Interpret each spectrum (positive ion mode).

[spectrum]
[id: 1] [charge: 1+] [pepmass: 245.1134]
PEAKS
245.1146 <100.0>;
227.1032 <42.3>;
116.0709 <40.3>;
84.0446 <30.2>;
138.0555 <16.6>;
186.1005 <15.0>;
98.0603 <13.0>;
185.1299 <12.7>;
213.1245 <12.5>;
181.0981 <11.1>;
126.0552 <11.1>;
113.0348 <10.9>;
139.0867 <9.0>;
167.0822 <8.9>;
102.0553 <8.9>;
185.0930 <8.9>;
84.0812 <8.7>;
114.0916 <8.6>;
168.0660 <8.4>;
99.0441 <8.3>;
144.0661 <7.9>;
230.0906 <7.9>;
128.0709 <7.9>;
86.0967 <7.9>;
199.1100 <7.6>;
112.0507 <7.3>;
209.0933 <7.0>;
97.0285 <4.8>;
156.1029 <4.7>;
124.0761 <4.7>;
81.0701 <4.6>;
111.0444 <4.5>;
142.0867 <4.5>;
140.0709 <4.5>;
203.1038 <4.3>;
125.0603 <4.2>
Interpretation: C10H17N2O5+; most likely C10H16N2O5 as [M+H]+. No structure assigned. Likely class: Carboxylic acids and derivatives. Estimated probability 0.76. Retention time: 50 s.
Peak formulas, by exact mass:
  m/z 81.0701 C6H9+ loss of C4H8N2O5
  m/z 84.0446 C4H6NO+ loss of C6H11NO4
  m/z 84.0812 C5H10N+ loss of C5H7NO5
  m/z 86.0967 C5H12N+ loss of C5H5NO5
  m/z 97.0285 C5H5O2+ loss of C5H12N2O3
  m/z 98.0603 C5H8NO+ loss of C5H9NO4
  m/z 99.0441 C5H7O2+ loss of C5H10N2O3
  m/z 102.0553 C4H8NO2+ loss of C6H9NO3
  m/z 111.0444 C6H7O2+ loss of C4H10N2O3
  m/z 113.0348 C4H5N2O2+ loss of C6H12O3
  m/z 114.0916 C6H12NO+ loss of C4H5NO4
  m/z 116.0709 C5H10NO2+ loss of C5H7NO3
  m/z 124.0761 C7H10NO+ loss of C3H7NO4
  m/z 125.0603 C7H9O2+ loss of C3H8N2O3
  m/z 126.0552 C6H8NO2+ loss of C4H9NO3
  m/z 128.0709 C6H10NO2+ loss of C4H7NO3
  m/z 138.0555 C7H8NO2+ loss of C3H9NO3
  m/z 139.0867 C7H11N2O+ loss of C3H6O4
  m/z 140.0709 C7H10NO2+ loss of C3H7NO3
  m/z 142.0867 C7H12NO2+ loss of C3H5NO3
  m/z 144.0661 C6H10NO3+ loss of C4H7NO2
  m/z 156.1029 C8H14NO2+ loss of C2H3NO3
  m/z 167.0822 C8H11N2O2+ loss of C2H6O3
  m/z 168.0660 C8H10NO3+ loss of C2H7NO2
  m/z 181.0981 C9H13N2O2+ loss of CH2O2 + H2O
  m/z 185.0930 C8H13N2O3+ loss of C2H4O2
  m/z 203.1038 C8H15N2O4+ loss of C2H2O
  m/z 209.0933 C10H13N2O3+ loss of 2 H2O
  m/z 227.1032 C10H15N2O4+ loss of H2O
  m/z 230.0906 C9H14N2O5+•
  m/z 245.1146 C10H17N2O5+ precursor

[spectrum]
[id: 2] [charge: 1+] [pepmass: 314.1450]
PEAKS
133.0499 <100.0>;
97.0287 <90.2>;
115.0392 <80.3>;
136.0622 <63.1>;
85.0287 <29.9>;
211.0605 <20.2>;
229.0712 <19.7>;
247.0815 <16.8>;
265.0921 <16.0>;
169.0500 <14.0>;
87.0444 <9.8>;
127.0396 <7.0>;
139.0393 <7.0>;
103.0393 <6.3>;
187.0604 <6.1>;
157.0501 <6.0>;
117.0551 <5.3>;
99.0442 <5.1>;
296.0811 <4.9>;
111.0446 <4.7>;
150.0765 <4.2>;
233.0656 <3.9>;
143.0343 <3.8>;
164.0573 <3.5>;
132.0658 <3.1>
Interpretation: C11H24NO9+; most likely C11H20O9 as [M+NH4]+. No structure assigned. Likely class: Organooxygen compounds. Estimated probability 0.98. Retention time: 52 s.
Peak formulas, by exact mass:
  m/z 85.0287 C4H5O2+
  m/z 87.0444 C4H7O2+
  m/z 97.0287 C5H5O2+
  m/z 99.0442 C5H7O2+
  m/z 103.0393 C4H7O3+
  m/z 111.0446 C6H7O2+
  m/z 115.0392 C5H7O3+ loss of C6H17NO6
  m/z 117.0551 C5H9O3+ loss of C6H15NO6
  m/z 127.0396 C6H7O3+ loss of C5H17NO6
  m/z 133.0499 C5H9O4+ loss of C6H15NO5
  m/z 139.0393 C7H7O3+ loss of C4H17NO6
  m/z 150.0765 C5H12NO4+ loss of C6H12O5
  m/z 157.0501 C7H9O4+ loss of C4H15NO5
  m/z 169.0500 C8H9O4+ loss of C3H15NO5
  m/z 187.0604 C8H11O5+ loss of C3H13NO4
  m/z 211.0605 C10H11O5+ loss of CH13NO4
  m/z 229.0712 C10H13O6+ loss of CH11NO3
  m/z 247.0815 C10H15O7+ loss of CH9NO2
  m/z 265.0921 C10H17O8+ loss of CH7NO

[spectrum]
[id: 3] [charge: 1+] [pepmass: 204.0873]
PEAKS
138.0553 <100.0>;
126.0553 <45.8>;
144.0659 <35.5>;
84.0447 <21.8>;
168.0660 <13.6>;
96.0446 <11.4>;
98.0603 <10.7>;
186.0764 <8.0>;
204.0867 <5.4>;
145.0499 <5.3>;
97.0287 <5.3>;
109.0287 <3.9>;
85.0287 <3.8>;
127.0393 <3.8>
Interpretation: Composition C8H14NO5+; not identified further. Likely class: Organooxygen compounds. Estimated probability 1.00. Retention time: 51 s.
Peak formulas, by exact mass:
  m/z 84.0447 C4H6NO+ loss of C4H8O4
  m/z 96.0446 C5H6NO+ loss of C3H8O4
  m/z 97.0287 C5H5O2+ loss of C3H9NO3
  m/z 98.0603 C5H8NO+ loss of C3H6O4
  m/z 126.0553 C6H8NO2+ loss of C2H6O3
  m/z 138.0553 C7H8NO2+ loss of CH6O3
  m/z 144.0659 C6H10NO3+ loss of C2H4O2
  m/z 145.0499 C6H9O4+ loss of C2H5NO
  m/z 168.0660 C8H10NO3+ loss of 2 H2O
  m/z 186.0764 C8H12NO4+ loss of H2O
  m/z 204.0867 C8H14NO5+ precursor

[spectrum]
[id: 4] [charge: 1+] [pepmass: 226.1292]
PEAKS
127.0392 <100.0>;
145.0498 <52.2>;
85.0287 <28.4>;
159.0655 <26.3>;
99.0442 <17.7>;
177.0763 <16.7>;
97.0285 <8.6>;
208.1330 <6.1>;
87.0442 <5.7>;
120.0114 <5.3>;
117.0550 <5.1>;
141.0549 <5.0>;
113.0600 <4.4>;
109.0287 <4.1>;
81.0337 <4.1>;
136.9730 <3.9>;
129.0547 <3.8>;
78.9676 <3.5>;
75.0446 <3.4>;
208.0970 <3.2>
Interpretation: C8H20NO6+; most likely C8H16O6 as [M+NH4]+. No structure assigned. Likely class: Organooxygen compounds. Estimated probability 0.97. Retention time: 62 s.
Peak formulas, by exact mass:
  m/z 81.0337 C5H5O+ loss of C3H15NO5
  m/z 85.0287 C4H5O2+ loss of C4H15NO4
  m/z 87.0442 C4H7O2+ loss of C4H13NO4
  m/z 97.0285 C5H5O2+ loss of C3H15NO4
  m/z 99.0442 C5H7O2+ loss of C3H13NO4
  m/z 109.0287 C6H5O2+ loss of C2H15NO4
  m/z 113.0600 C6H9O2+ loss of C2H11NO4
  m/z 117.0550 C5H9O3+ loss of C3H11NO3
  m/z 127.0392 C6H7O3+ loss of C2H13NO3
  m/z 141.0549 C7H9O3+ loss of CH11NO3
  m/z 145.0498 C6H9O4+ loss of C2H11NO2
  m/z 159.0655 C7H11O4+ loss of CH9NO2
  m/z 177.0763 C7H13O5+ loss of CH7NO

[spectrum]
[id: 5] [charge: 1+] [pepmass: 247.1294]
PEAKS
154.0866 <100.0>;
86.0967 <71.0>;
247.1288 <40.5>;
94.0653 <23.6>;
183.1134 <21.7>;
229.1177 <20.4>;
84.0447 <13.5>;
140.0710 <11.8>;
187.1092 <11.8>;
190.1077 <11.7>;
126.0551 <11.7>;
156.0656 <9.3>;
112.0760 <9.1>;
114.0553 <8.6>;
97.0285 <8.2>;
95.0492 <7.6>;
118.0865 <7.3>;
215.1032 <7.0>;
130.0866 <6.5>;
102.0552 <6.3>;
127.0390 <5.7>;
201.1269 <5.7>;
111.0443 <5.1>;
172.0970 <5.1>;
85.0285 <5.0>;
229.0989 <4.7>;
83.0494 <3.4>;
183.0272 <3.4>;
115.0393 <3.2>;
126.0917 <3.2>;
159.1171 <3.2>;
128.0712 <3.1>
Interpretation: C10H19N2O5+; most likely C10H18N2O5 as [M+H]+. No structure assigned. Likely class: Carboxylic acids and derivatives. Estimated probability 0.93. Retention time: 57 s.
Peak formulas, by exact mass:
  m/z 84.0447 C4H6NO+ loss of C6H13NO4
  m/z 85.0285 C4H5O2+ loss of C6H14N2O3
  m/z 86.0967 C5H12N+ loss of C5H7NO5
  m/z 94.0653 C6H8N+ loss of C4H11NO5
  m/z 95.0492 C6H7O+ loss of C4H12N2O4
  m/z 97.0285 C5H5O2+ loss of C5H14N2O3
  m/z 102.0552 C4H8NO2+ loss of C6H11NO3
  m/z 111.0443 C6H7O2+ loss of C4H12N2O3
  m/z 112.0760 C6H10NO+ loss of C4H9NO4
  m/z 114.0553 C5H8NO2+ loss of C5H11NO3
  m/z 118.0865 C5H12NO2+ loss of C5H7NO3
  m/z 126.0551 C6H8NO2+ loss of C4H11NO3
  m/z 127.0390 C6H7O3+ loss of C4H12N2O2
  m/z 130.0866 C6H12NO2+ loss of C4H7NO3
  m/z 140.0710 C7H10NO2+ loss of C3H9NO3
  m/z 154.0866 C8H12NO2+ loss of C2H7NO3
  m/z 156.0656 C7H10NO3+ loss of C3H9NO2
  m/z 172.0970 C8H14NO3+ loss of C2H5NO2
  m/z 183.1134 C9H15N2O2+ loss of CH2O2 + H2O
  m/z 190.1077 C8H16NO4+ loss of C2H3NO
  m/z 215.1032 C9H15N2O4+ loss of CH4O
  m/z 247.1288 C10H19N2O5+ precursor

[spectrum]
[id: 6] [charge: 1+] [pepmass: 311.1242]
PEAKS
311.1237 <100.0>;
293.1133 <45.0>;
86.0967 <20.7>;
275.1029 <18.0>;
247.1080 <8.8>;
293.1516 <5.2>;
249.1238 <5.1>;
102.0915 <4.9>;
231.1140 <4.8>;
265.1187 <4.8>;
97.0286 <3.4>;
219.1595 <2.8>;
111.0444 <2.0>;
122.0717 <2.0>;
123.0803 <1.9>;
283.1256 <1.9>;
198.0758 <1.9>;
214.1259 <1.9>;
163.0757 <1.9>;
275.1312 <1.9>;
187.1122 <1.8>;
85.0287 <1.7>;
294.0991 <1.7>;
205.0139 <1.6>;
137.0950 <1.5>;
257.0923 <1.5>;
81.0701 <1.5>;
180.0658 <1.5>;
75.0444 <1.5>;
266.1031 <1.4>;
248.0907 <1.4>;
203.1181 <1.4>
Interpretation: C14H19N2O6+; most likely C14H18N2O6 as [M+H]+. No structure assigned. Estimated probability 0.80. Retention time: 67 s.
Peak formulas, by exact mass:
  m/z 86.0967 C5H12N+
  m/z 97.0286 C5H5O2+
  m/z 102.0915 C5H12NO+
  m/z 111.0444 C6H7O2+
  m/z 123.0803 C8H11O+ loss of C6H8N2O5
  m/z 163.0757 C10H11O2+ loss of C4H8N2O4
  m/z 187.1122 C13H15O+ loss of CH4N2O5
  m/z 198.0758 C9H12NO4+ loss of C5H7NO2
  m/z 231.1140 C13H15N2O2+ loss of CH4O4
  m/z 247.1080 C13H15N2O3+ loss of CH2O2 + H2O
  m/z 249.1238 C13H17N2O3+ loss of CH2O3
  m/z 265.1187 C13H17N2O4+ loss of CH2O2
  m/z 275.1029 C14H15N2O4+ loss of 2 H2O
  m/z 293.1133 C14H17N2O5+ loss of H2O
  m/z 311.1237 C14H19N2O6+ precursor

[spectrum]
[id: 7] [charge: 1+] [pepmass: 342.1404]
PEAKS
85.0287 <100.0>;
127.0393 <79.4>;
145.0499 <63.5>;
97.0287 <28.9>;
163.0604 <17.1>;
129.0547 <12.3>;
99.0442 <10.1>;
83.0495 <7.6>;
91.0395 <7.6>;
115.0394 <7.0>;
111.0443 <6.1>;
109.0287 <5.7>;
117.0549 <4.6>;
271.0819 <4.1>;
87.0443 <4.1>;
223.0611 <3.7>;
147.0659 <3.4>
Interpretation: C12H24NO10+; most likely C12H20O10 as [M+NH4]+. No structure assigned. Estimated probability 0.98. Retention time: 50 s.
Candidates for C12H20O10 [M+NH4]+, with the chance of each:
  0.11 bis-fructose 2',1:2,1'-dianhydride, OCC1OC2(COC3(CO2)OC(CO)C(O)C3O)C(O)C1O
  0.10 OCC1OC(O)C(O)C(O)C1OC1OC2COC(C2O)C1O
  0.10 OCC1OC2OCC3(OCC(O)C(O)C3O)OC2C(O)C1O
  0.10 OCC1OC2OC3C(OC(CO)C(O)C3O)OC2C(O)C1O
  0.09 OCC1OC2OCC3(OC(CO)C(O)C3O)OC2C(O)C1O
  0.50 other
Peak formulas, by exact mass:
  m/z 83.0495 C5H7O+
  m/z 85.0287 C4H5O2+
  m/z 87.0443 C4H7O2+
  m/z 91.0395 C3H7O3+
  m/z 97.0287 C5H5O2+
  m/z 99.0442 C5H7O2+
  m/z 109.0287 C6H5O2+
  m/z 111.0443 C6H7O2+
  m/z 115.0394 C5H7O3+
  m/z 117.0549 C5H9O3+
  m/z 127.0393 C6H7O3+
  m/z 129.0547 C6H9O3+
  m/z 145.0499 C6H9O4+ loss of C6H15NO6
  m/z 163.0604 C6H11O5+ loss of C6H13NO5
  m/z 271.0819 C12H15O7+ loss of H9NO3

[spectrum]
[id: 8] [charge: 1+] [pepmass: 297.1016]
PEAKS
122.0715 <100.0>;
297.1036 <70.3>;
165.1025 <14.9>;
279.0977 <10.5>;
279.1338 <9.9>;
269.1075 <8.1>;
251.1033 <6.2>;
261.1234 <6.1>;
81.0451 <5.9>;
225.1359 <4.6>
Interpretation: Composition C12H17N4O3S+; not identified further. Likely class: Diazines. Estimated probability 0.98. Retention time: 72 s.
Peak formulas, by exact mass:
  m/z 81.0451 C4H5N2+
  m/z 122.0715 C6H8N3+ loss of C6H9NO3S
  m/z 165.1025 C9H13N2O+ loss of C3H4N2O2S
  m/z 225.1359 C10H17N4O2+ loss of C2OS
  m/z 269.1075 C11H17N4O2S+ loss of CO
  m/z 297.1036 C12H17N4O3S+ precursor

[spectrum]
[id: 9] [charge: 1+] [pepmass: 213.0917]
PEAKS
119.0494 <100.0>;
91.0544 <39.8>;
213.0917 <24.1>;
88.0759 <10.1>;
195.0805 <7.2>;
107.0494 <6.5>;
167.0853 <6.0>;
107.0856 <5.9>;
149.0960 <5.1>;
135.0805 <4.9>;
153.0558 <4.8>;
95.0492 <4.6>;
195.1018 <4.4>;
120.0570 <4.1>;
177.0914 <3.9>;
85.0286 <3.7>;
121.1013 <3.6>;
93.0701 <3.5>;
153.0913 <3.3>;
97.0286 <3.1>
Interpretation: Composition C14H13O2+; not identified further. Estimated probability 1.00. Retention time: 43 s.
Peak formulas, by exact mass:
  m/z 91.0544 C7H7+ loss of C7H6O2
  m/z 95.0492 C6H7O+ loss of C8H6O
  m/z 107.0494 C7H7O+ loss of C7H6O
  m/z 119.0494 C8H7O+ loss of C6H6O
  m/z 167.0853 C13H11+ loss of CH2O2
  m/z 195.0805 C14H11O+ loss of H2O
  m/z 213.0917 C14H13O2+ precursor

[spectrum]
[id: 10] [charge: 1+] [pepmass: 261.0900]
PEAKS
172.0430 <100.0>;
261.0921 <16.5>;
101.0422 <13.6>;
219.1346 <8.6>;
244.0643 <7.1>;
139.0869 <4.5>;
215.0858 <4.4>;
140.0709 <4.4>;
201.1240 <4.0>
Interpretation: C10H17N2O4S+; most likely C10H16N2O4S as [M+H]+. No structure assigned. Likely class: Carboxylic acids and derivatives. Estimated probability 0.90. Retention time: 74 s.
Peak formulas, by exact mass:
  m/z 101.0422 C5H9S+ loss of C5H8N2O4
  m/z 139.0869 C7H11N2O+ loss of C3H6O3S
  m/z 140.0709 C7H10NO2+ loss of C3H7NO2S
  m/z 172.0430 C7H10NO2S+ loss of C3H7NO2
  m/z 215.0858 C9H15N2O2S+ loss of CH2O2
  m/z 244.0643 C10H14NO4S+ loss of NH3
  m/z 261.0921 C10H17N2O4S+ precursor

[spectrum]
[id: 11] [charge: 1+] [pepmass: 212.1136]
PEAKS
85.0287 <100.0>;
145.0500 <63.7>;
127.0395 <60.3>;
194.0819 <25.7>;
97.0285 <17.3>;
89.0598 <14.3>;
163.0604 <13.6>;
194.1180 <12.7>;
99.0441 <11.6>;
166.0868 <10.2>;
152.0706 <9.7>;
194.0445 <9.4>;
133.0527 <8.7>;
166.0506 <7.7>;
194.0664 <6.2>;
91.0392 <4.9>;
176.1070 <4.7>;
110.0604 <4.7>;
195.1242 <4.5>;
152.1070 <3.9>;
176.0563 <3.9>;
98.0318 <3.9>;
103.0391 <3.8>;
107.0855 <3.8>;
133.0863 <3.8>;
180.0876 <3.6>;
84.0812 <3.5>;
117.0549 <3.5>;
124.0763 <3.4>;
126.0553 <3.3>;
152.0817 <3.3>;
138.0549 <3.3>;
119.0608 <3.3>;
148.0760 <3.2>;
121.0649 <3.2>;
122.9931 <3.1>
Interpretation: C7H18NO6+; most likely C7H14O6 as [M+NH4]+. No structure assigned. Estimated probability 0.94. Retention time: 53 s.
Peak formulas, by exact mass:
  m/z 85.0287 C4H5O2+ loss of C3H13NO4
  m/z 89.0598 C4H9O2+ loss of C3H9NO4
  m/z 91.0392 C3H7O3+ loss of C4H11NO3
  m/z 97.0285 C5H5O2+ loss of C2H13NO4
  m/z 99.0441 C5H7O2+ loss of C2H11NO4
  m/z 127.0395 C6H7O3+ loss of CH11NO3
  m/z 145.0500 C6H9O4+ loss of CH9NO2
  m/z 163.0604 C6H11O5+ loss of CH7NO

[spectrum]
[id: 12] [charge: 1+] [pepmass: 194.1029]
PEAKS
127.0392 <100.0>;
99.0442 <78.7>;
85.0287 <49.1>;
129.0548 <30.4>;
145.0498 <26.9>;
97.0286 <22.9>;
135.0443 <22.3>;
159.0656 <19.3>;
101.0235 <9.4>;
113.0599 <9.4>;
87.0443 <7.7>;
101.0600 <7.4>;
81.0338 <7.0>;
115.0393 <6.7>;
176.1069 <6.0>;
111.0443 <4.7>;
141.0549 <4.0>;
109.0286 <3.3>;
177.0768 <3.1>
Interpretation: C7H16NO5+; most likely C7H12O5 as [M+NH4]+. No structure assigned. Estimated probability 0.98. Retention time: 54 s.
Peak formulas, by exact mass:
  m/z 81.0338 C5H5O+ loss of C2H11NO4
  m/z 85.0287 C4H5O2+ loss of C3H11NO3
  m/z 87.0443 C4H7O2+ loss of C3H9NO3
  m/z 97.0286 C5H5O2+ loss of C2H11NO3
  m/z 99.0442 C5H7O2+ loss of C2H9NO3
  m/z 101.0235 C4H5O3+ loss of C3H11NO2
  m/z 101.0600 C5H9O2+ loss of C2H7NO3
  m/z 111.0443 C6H7O2+ loss of CH9NO3
  m/z 113.0599 C6H9O2+ loss of CH7NO3
  m/z 115.0393 C5H7O3+ loss of C2H9NO2
  m/z 127.0392 C6H7O3+ loss of CH9NO2
  m/z 129.0548 C6H9O3+ loss of CH7NO2
  m/z 141.0549 C7H9O3+ loss of 2 H2O + NH3
  m/z 145.0498 C6H9O4+ loss of CH7NO
  m/z 159.0656 C7H11O4+ loss of H2O + NH3

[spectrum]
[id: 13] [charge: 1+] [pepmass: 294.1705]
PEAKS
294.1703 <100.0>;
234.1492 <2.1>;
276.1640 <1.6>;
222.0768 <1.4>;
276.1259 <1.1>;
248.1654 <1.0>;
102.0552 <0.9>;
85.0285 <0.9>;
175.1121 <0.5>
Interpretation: Composition C16H24NO4+; not identified further. Estimated probability 0.95. Retention time: 42 s.
Peak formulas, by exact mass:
  m/z 85.0285 C4H5O2+
  m/z 102.0552 C4H8NO2+ loss of C12H16O2
  m/z 175.1121 C12H15O+ loss of C4H9NO3
  m/z 222.0768 C11H12NO4+ loss of C5H12
  m/z 234.1492 C14H20NO2+ loss of C2H4O2
  m/z 248.1654 C15H22NO2+ loss of CH2O2
  m/z 294.1703 C16H24NO4+ precursor

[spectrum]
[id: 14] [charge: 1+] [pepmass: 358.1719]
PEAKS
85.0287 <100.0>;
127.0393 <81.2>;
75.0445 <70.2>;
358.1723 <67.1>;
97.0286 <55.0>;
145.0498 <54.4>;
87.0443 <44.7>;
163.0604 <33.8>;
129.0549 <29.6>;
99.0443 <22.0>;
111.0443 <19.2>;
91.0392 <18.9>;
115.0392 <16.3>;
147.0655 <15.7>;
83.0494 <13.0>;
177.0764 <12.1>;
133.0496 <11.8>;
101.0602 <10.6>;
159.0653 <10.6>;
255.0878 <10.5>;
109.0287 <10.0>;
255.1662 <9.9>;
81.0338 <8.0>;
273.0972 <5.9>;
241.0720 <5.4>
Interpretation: C13H28NO10+; most likely C13H24O10 as [M+NH4]+. No structure assigned. Likely class: Organooxygen compounds. Estimated probability 1.00. Retention time: 56 s.
Peak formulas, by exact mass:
  m/z 75.0445 C3H7O2+
  m/z 81.0338 C5H5O+
  m/z 83.0494 C5H7O+
  m/z 85.0287 C4H5O2+
  m/z 87.0443 C4H7O2+
  m/z 91.0392 C3H7O3+
  m/z 97.0286 C5H5O2+
  m/z 99.0443 C5H7O2+
  m/z 101.0602 C5H9O2+
  m/z 109.0287 C6H5O2+
  m/z 111.0443 C6H7O2+
  m/z 115.0392 C5H7O3+
  m/z 127.0393 C6H7O3+
  m/z 129.0549 C6H9O3+
  m/z 133.0496 C5H9O4+
  m/z 145.0498 C6H9O4+
  m/z 147.0655 C6H11O4+
  m/z 159.0653 C7H11O4+ loss of C6H17NO6
  m/z 163.0604 C6H11O5+ loss of C7H17NO5
  m/z 177.0764 C7H13O5+ loss of C6H15NO5
  m/z 241.0720 C11H13O6+ loss of C2H15NO4
  m/z 273.0972 C12H17O7+ loss of CH11NO3
  m/z 358.1723 C13H28NO10+ precursor

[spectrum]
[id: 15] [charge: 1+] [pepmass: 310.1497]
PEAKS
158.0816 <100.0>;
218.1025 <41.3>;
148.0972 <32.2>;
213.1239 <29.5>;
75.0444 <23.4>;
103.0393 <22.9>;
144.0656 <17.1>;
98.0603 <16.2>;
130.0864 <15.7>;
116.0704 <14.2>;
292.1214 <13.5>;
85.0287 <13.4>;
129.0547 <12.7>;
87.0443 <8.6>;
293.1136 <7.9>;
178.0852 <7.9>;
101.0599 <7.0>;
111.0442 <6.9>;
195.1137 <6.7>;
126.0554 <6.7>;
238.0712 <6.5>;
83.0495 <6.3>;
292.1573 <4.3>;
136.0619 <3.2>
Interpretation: Composition C12H24NO8+; not identified further. This ion alone may not settle the call. Estimated probability 0.90. Retention time: 59 s.
Peak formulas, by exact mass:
  m/z 75.0444 C3H7O2+
  m/z 83.0495 C5H7O+
  m/z 85.0287 C4H5O2+
  m/z 87.0443 C4H7O2+
  m/z 98.0603 C5H8NO+
  m/z 101.0599 C5H9O2+
  m/z 103.0393 C4H7O3+
  m/z 111.0442 C6H7O2+ loss of C6H17NO6
  m/z 116.0704 C5H10NO2+ loss of C7H14O6
  m/z 126.0554 C6H8NO2+ loss of C6H16O6
  m/z 129.0547 C6H9O3+ loss of C6H15NO5
  m/z 130.0864 C6H12NO2+ loss of C6H12O6
  m/z 144.0656 C6H10NO3+ loss of C6H14O5
  m/z 148.0972 C6H14NO3+ loss of C6H10O5
  m/z 158.0816 C7H12NO3+ loss of C5H12O5
  m/z 218.1025 C9H16NO5+ loss of C3H8O3

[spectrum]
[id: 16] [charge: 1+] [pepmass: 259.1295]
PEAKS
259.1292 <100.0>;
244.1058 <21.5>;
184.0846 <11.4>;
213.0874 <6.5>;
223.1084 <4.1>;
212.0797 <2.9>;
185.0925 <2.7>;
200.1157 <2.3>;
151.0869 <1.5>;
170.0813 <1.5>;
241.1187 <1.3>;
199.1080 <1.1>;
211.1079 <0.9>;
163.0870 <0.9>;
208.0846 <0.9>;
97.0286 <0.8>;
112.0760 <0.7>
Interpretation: Composition C11H19N2O5+; not identified further. Estimated probability 1.00. Retention time: 51 s.
Peak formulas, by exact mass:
  m/z 151.0869 C8H11N2O+ loss of C3H8O4
  m/z 163.0870 C9H11N2O+ loss of C2H8O4
  m/z 170.0813 C8H12NO3+ loss of C3H7NO2
  m/z 184.0846 C8H12N2O3+•
  m/z 185.0925 C8H13N2O3+ loss of C3H6O2
  m/z 199.1080 C9H15N2O3+ loss of C2H4O2
  m/z 211.1079 C10H15N2O3+ loss of CH4O2
  m/z 212.0797 C9H12N2O4+•
  m/z 213.0874 C9H13N2O4+ loss of C2H6O
  m/z 223.1084 C11H15N2O3+ loss of 2 H2O
  m/z 241.1187 C11H17N2O4+ loss of H2O
  m/z 244.1058 C10H16N2O5+•
  m/z 259.1292 C11H19N2O5+ precursor

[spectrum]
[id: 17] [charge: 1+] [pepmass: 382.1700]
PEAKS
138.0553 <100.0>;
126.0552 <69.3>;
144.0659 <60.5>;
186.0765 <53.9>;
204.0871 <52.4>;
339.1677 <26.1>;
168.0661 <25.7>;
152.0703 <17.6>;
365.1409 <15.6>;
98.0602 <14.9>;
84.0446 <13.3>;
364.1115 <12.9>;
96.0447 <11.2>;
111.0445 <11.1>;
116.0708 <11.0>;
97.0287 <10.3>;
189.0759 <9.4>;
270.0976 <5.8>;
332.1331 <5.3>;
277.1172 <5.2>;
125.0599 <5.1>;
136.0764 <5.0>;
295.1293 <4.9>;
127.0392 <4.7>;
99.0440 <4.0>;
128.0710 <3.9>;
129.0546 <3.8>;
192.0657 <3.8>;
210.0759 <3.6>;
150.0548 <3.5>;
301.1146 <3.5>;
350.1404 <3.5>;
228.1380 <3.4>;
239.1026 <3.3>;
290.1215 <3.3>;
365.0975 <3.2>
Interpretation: C15H28NO10+; most likely C15H27NO10 as [M+H]+. No structure assigned. Likely class: Organooxygen compounds. Estimated probability 0.96. Retention time: 66 s.
Peak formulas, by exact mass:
  m/z 84.0446 C4H6NO+
  m/z 96.0447 C5H6NO+
  m/z 97.0287 C5H5O2+
  m/z 98.0602 C5H8NO+
  m/z 99.0440 C5H7O2+
  m/z 111.0445 C6H7O2+
  m/z 116.0708 C5H10NO2+
  m/z 125.0599 C7H9O2+
  m/z 126.0552 C6H8NO2+
  m/z 127.0392 C6H7O3+
  m/z 136.0764 C8H10NO+
  m/z 138.0553 C7H8NO2+
  m/z 144.0659 C6H10NO3+
  m/z 152.0703 C8H10NO2+
  m/z 168.0661 C8H10NO3+
  m/z 186.0765 C8H12NO4+ loss of C7H16O6
  m/z 189.0759 C8H13O5+ loss of C7H15NO5
  m/z 204.0871 C8H14NO5+ loss of C7H14O5
  m/z 270.0976 C12H16NO6+ loss of C3H12O4

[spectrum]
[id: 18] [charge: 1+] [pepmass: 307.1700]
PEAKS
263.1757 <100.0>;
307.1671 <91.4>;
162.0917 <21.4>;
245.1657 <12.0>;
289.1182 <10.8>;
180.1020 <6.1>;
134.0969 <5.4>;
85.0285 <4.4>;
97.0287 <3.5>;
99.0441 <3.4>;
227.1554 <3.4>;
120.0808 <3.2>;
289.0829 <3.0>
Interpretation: No confident match or formula. Retention time: 68 s.

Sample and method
Source given for the study: environmental samples
Instrument: Q Exactive
Preparation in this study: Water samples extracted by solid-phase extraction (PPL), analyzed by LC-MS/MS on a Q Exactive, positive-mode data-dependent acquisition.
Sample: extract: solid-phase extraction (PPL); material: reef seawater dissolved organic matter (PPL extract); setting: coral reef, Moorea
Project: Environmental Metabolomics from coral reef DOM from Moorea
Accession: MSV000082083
